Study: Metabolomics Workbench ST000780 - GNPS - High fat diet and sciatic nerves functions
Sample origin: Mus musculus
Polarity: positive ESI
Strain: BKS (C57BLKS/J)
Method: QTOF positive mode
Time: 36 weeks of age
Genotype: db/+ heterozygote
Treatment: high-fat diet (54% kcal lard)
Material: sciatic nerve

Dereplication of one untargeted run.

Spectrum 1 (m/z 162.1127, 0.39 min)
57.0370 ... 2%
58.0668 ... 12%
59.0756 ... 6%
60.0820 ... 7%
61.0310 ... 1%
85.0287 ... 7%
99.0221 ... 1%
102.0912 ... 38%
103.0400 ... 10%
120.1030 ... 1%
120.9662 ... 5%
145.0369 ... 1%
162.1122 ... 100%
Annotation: Ion formula C7H16NO3+; adduct and structure open. Estimated probability 1.00.
Peak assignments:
85.0287: C4H5O2+ (C3H11NO lost)
102.0912: C5H12NO+ (C2H4O2 lost)
103.0400: C4H7O3+ (C3H9N lost)
162.1122: C7H16NO3+ (precursor)

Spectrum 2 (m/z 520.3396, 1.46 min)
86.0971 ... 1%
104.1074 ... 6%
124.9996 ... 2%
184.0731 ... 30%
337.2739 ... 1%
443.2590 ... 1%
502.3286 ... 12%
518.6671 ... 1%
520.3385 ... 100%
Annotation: Fragments are those of a lysophosphatidylcholine. Mass fits LPC 18:2, C26H50NO7P, as [M+H]+. The chain is known only by its carbons and double bonds.
Peak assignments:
86.0971: C5H12N+
104.1074: C5H14NO+
124.9996: C2H6O4P+
184.0731: C5H15NO4P+
502.3286: C26H49NO6P+ (H2O lost)
520.3385: C26H51NO7P+ (precursor)

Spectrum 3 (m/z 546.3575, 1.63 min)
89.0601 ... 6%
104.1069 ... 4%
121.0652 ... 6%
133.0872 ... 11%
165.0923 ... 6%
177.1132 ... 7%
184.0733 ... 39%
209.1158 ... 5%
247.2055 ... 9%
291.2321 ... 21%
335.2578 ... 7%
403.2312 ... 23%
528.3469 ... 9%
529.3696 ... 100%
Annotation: Lipid: LPC 20:3 (C28H52NO7P, [M+H]+).
Peak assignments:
104.1069: C5H14NO+
121.0652: C8H9O+
184.0733: C5H15NO4P+
247.2055: C17H27O+
291.2321: C19H31O2+
335.2578: C21H35O3+
528.3469: C28H51NO6P+ (H2O lost)

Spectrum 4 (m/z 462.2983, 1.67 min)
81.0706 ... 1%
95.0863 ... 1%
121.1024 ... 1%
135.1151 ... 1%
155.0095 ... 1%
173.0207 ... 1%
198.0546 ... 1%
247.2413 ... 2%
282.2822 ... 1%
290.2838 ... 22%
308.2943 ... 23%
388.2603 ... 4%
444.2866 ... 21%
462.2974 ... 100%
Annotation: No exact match. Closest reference: LPE O-18:2 ([M+H]+ 464.3136), shifted by -2.0157 (-H2). So [M+H]+ of C23H44NO6P. Most simply two fewer hydrogens (one more ring or double bond), position undetermined. The link is tentative.
Peak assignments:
81.0706: C6H9+
95.0863: C7H11+
121.1024: C9H13+
173.0207: C3H10O6P+
290.2838: C20H36N+ (C3H9O6P lost)
308.2943: C20H38NO+ (C3H7O5P lost)
388.2603: C20H39NO4P+ (C3H6O2 lost)
444.2866: C23H43NO5P+ (H2O lost)
462.2974: C23H45NO6P+ (precursor)

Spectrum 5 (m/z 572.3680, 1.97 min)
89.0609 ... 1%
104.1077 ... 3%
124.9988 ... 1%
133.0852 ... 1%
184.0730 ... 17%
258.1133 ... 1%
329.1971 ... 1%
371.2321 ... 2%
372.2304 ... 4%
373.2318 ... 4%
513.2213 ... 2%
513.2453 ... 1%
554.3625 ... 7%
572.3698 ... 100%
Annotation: Level 3: LPC 22:4 | C30H54NO7P | [M+H]+.
Peak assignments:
104.1077: C5H14NO+
184.0730: C5H15NO4P+
258.1133: C15H16NO3+
372.2304: C19H35NO4P+
554.3625: C30H53NO6P+ (H2O lost)
572.3698: C30H55NO7P+ (precursor)

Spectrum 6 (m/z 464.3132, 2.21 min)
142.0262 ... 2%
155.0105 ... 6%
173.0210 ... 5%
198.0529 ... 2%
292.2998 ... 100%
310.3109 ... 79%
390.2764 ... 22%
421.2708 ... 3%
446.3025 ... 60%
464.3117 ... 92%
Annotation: Ion formula C23H47NO6P+; adduct and structure open. Likely class: Glycerophospholipids. Estimated probability 1.00.
Peak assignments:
155.0105: C3H8O5P+
173.0210: C3H10O6P+
292.2998: C20H38N+ (C3H9O6P lost)
310.3109: C20H40NO+ (C3H7O5P lost)
390.2764: C20H41NO4P+ (C3H6O2 lost)
446.3025: C23H45NO5P+ (H2O lost)
464.3117: C23H47NO6P+ (precursor)

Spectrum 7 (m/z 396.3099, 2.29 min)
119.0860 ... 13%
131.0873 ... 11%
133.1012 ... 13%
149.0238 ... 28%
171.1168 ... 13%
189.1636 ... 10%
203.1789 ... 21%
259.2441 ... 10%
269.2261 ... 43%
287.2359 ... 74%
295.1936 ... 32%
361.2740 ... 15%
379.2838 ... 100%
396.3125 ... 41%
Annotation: Ion formula C23H42NO4+; adduct and structure open. Likely class: Glycerolipids. Estimated probability 1.00.
Peak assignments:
119.0860: C9H11+
133.1012: C10H13+
149.0238: C8H5O3+
171.1168: C13H15+
189.1636: C14H21+
203.1789: C15H23+ (C8H19NO4 lost)
269.2261: C20H29+ (C3H13NO4 lost)
287.2359: C20H31O+ (C3H11NO3 lost)
361.2740: C23H37O3+ (H2O + NH3 lost)
379.2838: C23H39O4+ (NH3 lost)
396.3125: C23H42NO4+ (precursor)

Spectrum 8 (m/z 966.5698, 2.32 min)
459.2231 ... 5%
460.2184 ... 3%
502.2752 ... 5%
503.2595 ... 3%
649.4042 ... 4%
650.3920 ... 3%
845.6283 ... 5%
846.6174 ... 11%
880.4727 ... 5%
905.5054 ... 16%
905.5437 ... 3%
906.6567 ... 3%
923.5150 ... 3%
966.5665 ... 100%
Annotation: No confident match or formula.

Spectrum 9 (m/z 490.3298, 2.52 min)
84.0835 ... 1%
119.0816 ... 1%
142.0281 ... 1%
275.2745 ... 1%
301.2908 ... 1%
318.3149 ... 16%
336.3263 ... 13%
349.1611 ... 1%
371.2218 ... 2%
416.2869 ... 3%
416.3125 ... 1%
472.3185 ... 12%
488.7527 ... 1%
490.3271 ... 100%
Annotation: C25H49NO6P+ fits the precursor and fragments; [M+H]+ of C25H48NO6P. Structure not assigned.
Peak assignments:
275.2745: C20H35+
301.2908: C22H37+ (C3H12NO6P lost)
318.3149: C22H40N+ (C3H9O6P lost)
336.3263: C22H42NO+ (C3H7O5P lost)
371.2218: C19H34NO4P+•
472.3185: C25H47NO5P+ (H2O lost)
490.3271: C25H49NO6P+ (precursor)

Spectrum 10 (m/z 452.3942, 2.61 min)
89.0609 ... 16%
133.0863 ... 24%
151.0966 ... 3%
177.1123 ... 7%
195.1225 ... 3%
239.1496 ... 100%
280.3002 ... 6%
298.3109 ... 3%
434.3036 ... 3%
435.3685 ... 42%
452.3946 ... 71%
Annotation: Likely formula C24H50O6 ([M+NH4]+, ion C24H54NO6+). Likely class: Organooxygen compounds. Estimated probability 0.98.
Chance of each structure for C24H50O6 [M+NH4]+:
CCCCCCCCCCCCCCOCCOCCOCCOCCOCCO (0.43)
CCCCCCCCCCCCC(C)OCCOCCOCCOCCOCCO (in silico) (0.05)
none of these (0.52)
Peak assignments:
239.1496: C10H23O6+
435.3685: C24H51O6+ (NH3 lost)
452.3946: C24H54NO6+ (precursor)

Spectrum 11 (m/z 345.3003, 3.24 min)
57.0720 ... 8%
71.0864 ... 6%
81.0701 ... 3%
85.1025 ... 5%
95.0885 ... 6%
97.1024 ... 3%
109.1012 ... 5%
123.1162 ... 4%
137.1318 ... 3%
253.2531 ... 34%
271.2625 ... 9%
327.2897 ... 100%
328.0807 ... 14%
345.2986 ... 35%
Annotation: Ion formula C20H41O4+; adduct and structure open. Likely class: Glycerolipids. Estimated probability 1.00.
Peak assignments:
71.0864: C5H11+
109.1012: C8H13+
253.2531: C17H33O+ (C3H8O3 lost)
271.2625: C17H35O2+ (C3H6O2 lost)
327.2897: C20H39O3+ (H2O lost)
345.2986: C20H41O4+ (precursor)

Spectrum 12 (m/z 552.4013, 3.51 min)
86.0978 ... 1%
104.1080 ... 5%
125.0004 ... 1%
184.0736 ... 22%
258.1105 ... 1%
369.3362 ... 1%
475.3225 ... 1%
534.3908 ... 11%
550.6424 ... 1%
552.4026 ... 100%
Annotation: Level 3: LPC 20:0 | C28H58NO7P | [M+H]+.
Peak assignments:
104.1080: C5H14NO+
125.0004: C2H6O4P+
184.0736: C5H15NO4P+
369.3362: C23H45O3+ (C5H14NO4P lost)
534.3908: C28H57NO6P+ (H2O lost)
552.4026: C28H59NO7P+ (precursor)

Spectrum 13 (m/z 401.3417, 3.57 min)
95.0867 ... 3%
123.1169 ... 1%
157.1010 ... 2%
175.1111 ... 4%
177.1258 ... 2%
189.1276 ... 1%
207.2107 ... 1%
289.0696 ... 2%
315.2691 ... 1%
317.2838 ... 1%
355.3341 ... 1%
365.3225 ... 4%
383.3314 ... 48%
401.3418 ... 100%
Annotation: Ion formula C27H45O2+; adduct and structure open. Likely class: Steroids and steroid derivatives. Estimated probability 1.00.
Peak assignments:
95.0867: C7H11+
157.1010: C12H13+
175.1111: C12H15O+
365.3225: C27H41+ (2 H2O lost)
383.3314: C27H43O+ (H2O lost)
401.3418: C27H45O2+ (precursor)

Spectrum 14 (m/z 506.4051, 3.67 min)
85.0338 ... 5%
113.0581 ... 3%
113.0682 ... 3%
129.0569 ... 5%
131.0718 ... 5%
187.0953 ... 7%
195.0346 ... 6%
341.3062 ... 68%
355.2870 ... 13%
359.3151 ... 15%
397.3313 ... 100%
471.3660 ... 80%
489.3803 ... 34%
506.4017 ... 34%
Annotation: Likely formula C27H52O7 ([M+NH4]+, ion C27H56NO7+). Likely class: Glycerolipids. Estimated probability 1.00.
Peak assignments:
341.3062: C21H41O3+ (C6H15NO4 lost)
359.3151: C21H43O4+ (C6H13NO3 lost)
397.3313: C24H45O4+ (C3H11NO3 lost)
471.3660: C27H51O6+ (H2O + NH3 lost)
489.3803: C27H53O7+ (NH3 lost)
506.4017: C27H56NO7+ (precursor)

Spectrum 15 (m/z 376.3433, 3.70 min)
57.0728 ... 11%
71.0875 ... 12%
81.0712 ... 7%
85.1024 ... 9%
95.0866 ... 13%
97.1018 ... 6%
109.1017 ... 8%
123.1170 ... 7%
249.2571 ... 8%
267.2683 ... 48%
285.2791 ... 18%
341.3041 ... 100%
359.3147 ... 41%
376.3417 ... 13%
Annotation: Ion formula C21H46NO4+; adduct and structure open. Likely class: Glycerolipids. Estimated probability 1.00.
Peak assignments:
95.0866: C7H11+
97.1018: C7H13+
109.1017: C8H13+
123.1170: C9H15+
249.2571: C18H33+ (C3H13NO4 lost)
267.2683: C18H35O+ (C3H11NO3 lost)
285.2791: C18H37O2+ (C3H9NO2 lost)
341.3041: C21H41O3+ (H2O + NH3 lost)
359.3147: C21H43O4+ (NH3 lost)
376.3417: C21H46NO4+ (precursor)

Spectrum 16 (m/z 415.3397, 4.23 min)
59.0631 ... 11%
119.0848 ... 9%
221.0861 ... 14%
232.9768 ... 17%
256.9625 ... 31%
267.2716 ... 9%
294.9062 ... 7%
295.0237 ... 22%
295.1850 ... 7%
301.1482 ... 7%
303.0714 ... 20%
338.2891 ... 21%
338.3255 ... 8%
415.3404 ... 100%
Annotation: No annotation.

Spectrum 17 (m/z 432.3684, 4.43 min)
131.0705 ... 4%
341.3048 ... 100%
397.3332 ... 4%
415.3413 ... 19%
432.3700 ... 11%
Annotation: Likely formula C24H46O5 ([M+NH4]+, ion C24H50NO5+). Estimated probability 0.99.
Peak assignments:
341.3048: C21H41O3+ (C3H9NO2 lost)
397.3332: C24H45O4+ (H2O + NH3 lost)
415.3413: C24H47O5+ (NH3 lost)
432.3700: C24H50NO5+ (precursor)

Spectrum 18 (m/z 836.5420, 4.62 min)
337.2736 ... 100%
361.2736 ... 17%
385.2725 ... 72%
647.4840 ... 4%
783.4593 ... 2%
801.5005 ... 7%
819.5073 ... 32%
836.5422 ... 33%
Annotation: Likely formula C46H75O10P ([M+NH4]+, ion C46H79NO10P+). Likely class: Glycerophospholipids. Estimated probability 0.99.
Peak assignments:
337.2736: C21H37O3+
361.2736: C23H37O3+
836.5422: C46H79NO10P+ (precursor)

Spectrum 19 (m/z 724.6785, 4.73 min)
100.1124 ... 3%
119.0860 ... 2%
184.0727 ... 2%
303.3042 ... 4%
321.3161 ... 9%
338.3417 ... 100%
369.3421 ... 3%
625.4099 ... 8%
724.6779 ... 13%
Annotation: Tentative composition C45H90NO5+. Estimated probability 0.66.
Peak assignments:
321.3161: C22H41O+
338.3417: C22H44NO+
724.6779: C45H90NO5+ (precursor)

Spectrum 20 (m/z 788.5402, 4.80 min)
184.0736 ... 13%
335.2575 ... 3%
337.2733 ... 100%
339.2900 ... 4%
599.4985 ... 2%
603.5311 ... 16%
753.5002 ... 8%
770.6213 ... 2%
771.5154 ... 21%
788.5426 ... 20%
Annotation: Likely formula C42H75O10P ([M+NH4]+, ion C42H79NO10P+). Likely class: Glycerophospholipids. Estimated probability 0.97.
Peak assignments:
184.0736: C5H15NO4P+
337.2733: C21H37O3+
339.2900: C21H39O3+
771.5154: C42H76O10P+ (NH3 lost)
788.5426: C42H79NO10P+ (precursor)

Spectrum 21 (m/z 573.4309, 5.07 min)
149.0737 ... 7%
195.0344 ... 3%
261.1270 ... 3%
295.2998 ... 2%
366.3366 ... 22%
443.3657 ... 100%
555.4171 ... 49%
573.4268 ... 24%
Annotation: Likely formula C31H60N2O5S ([M+H]+, ion C31H61N2O5S+). Likely class: Fatty Acyls. Estimated probability 0.95.
Chance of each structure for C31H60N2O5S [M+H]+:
CCCCCCCCCCCCCCCCCCCC(=O)SCCNC(=O)CCNC(=O)C(O)C(C)(C)CO (in silico) (0.21)
none of these (0.79)
Peak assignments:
149.0737: C5H13N2OS+
366.3366: C23H44NO2+
555.4171: C31H59N2O4S+ (H2O lost)
573.4268: C31H61N2O5S+ (precursor)

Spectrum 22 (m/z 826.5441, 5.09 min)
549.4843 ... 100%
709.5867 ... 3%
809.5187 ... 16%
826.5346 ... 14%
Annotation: [M+NH4]+ of PI 32:1, C41H77O13P (rule-based lipid annotation).
Peak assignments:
809.5187: C41H78O13P+ (NH3 lost)

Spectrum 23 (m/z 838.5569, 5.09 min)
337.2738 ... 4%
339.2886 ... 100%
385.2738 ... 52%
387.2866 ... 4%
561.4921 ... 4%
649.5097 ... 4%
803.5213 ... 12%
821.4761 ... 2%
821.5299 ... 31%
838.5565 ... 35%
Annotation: Tentative composition C46H81NO10P+.
Peak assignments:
339.2886: C21H39O3+
803.5213: C46H76O9P+ (H2O + NH3 lost)
821.5299: C46H78O10P+ (NH3 lost)
838.5565: C46H81NO10P+ (precursor)

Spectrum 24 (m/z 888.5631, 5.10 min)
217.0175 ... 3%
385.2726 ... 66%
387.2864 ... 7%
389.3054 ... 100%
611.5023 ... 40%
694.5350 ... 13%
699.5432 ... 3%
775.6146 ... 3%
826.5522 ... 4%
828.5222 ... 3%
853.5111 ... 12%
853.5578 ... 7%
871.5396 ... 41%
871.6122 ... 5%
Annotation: PI 37:5, C46H79O13P, [M+NH4]+; phosphatidylinositol by its class-specific fragments.
Peak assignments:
389.3054: C25H41O3+
694.5350: C44H73NO3P+ (C2H10O10 lost)

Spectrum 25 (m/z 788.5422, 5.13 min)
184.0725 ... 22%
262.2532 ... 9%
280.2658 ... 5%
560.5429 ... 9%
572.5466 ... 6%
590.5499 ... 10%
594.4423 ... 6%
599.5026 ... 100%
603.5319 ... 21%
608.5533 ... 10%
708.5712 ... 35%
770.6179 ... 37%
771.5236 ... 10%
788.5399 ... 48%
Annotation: The ion is best explained as C42H79NO10P+.
Peak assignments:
184.0725: C9H12O4+•
262.2532: C18H32N+
560.5429: C37H70NO2+
590.5499: C38H72NO3+ (C4H7O7P lost)
599.5026: C39H67O4+ (C3H12NO6P lost)
788.5399: C42H79NO10P+ (precursor)

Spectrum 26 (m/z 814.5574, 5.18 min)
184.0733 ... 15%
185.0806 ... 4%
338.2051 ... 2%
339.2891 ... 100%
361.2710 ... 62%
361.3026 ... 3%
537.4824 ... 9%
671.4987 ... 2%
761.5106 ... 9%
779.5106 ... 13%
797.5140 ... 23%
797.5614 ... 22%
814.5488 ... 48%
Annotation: Ion formula C44H81NO10P+; adduct and structure open. Likely class: Glycerophospholipids. Estimated probability 0.98.
Peak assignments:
184.0733: C5H15NO4P+
185.0806: C9H13O4+
339.2891: C21H39O3+
761.5106: C44H74O8P+ (2 H2O + NH3 lost)
797.5614: C44H80NO9P+•

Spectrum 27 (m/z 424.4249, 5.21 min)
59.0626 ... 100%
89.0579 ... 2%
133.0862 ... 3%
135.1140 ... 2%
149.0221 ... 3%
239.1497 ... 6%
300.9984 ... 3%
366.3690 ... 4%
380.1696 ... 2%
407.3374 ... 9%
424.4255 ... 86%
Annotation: Not annotated.

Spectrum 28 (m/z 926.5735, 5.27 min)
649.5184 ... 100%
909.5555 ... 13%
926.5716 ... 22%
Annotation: [M+NH4]+ of PI 40:7, C49H81O13P (rule-based lipid annotation). Only the total of carbons and double bonds is known.
Peak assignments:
909.5555: C49H82O13P+ (NH3 lost)
926.5716: C49H85NO13P+ (precursor)

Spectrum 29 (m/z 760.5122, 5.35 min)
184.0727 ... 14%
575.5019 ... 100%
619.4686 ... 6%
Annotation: Lipid PS 34:2 (C40H74NO10P, [M+H]+); chains and positions are not fixed. Estimated probability 1.00.
Peak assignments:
184.0727: C5H15NO4P+
575.5019: C37H67O4+ (C3H8NO6P lost)
619.4686: C34H68O7P+ (C6H7NO3 lost)

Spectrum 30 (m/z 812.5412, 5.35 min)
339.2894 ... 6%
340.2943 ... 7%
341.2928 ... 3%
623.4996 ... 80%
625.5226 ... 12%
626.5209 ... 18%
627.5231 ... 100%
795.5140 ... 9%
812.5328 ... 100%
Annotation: The ion is best explained as C44H79NO10P+.
Peak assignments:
339.2894: C21H39O3+
625.5226: C41H69O4+ (C3H10NO6P lost)
795.5140: C44H76O10P+ (NH3 lost)
